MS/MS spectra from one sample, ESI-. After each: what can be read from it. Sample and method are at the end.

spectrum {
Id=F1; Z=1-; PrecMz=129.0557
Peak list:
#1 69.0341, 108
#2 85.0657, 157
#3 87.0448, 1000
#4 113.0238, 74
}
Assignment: Composition C6H9O3-; not identified further. Confidence 1.00. tR 8.8 min. Energy setting: 25.

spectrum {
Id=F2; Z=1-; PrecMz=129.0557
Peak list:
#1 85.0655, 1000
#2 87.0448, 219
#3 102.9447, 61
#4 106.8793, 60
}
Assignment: C6H9O3-; most likely C6H10O3 as [M-H]-. No structure assigned. Confidence 0.93. tR 17.0 min. Energy setting: 25.

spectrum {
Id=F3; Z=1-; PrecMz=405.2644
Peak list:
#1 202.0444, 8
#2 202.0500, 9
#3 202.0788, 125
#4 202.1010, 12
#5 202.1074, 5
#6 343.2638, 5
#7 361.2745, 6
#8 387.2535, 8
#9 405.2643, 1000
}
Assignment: Composition C24H37O5-; not identified further. Confidence 0.97. tR 17.5 min. Energy setting: 25.

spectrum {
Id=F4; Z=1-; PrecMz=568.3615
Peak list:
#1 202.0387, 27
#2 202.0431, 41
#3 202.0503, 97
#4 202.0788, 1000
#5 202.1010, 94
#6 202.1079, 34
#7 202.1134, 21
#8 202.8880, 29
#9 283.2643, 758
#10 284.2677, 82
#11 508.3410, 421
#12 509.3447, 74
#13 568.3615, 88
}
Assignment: [M+HCOO]- of LPC 18:0, C26H54NO7P (rule-based lipid annotation). tR 24.1 min. Energy setting: 25.

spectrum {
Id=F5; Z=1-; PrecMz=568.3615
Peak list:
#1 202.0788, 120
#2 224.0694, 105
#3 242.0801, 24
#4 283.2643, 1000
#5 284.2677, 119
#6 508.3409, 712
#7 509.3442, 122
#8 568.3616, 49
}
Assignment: Lipid: LPC 18:0 (C26H54NO7P, [M+HCOO]-). The spectrum gives chain length, not branching or attachment site. tR 24.6 min. Energy setting: 25.

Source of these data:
Organism or sample type: Homo sapiens
Acquired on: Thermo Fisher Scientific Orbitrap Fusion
Preparation in this study: Milk and stool extracted with ice-cold methanol (stool in methanol:water 1:1, bead-beaten), diluted 1:10; reversed-phase Luna C18 LC, Orbitrap Fusion, positive and negative mode, 120,000 resolution.
Run details: extract: methanol; material: infant stool; clinical group: maternal vitamin D sufficient (25-D >45 ng/mL); vitamin d status: High; chromatography: Reversed phase; Phenomenex Luna C18 (100 mm x 1 mm, 3-micron, 100 angstrom Pore)
Study: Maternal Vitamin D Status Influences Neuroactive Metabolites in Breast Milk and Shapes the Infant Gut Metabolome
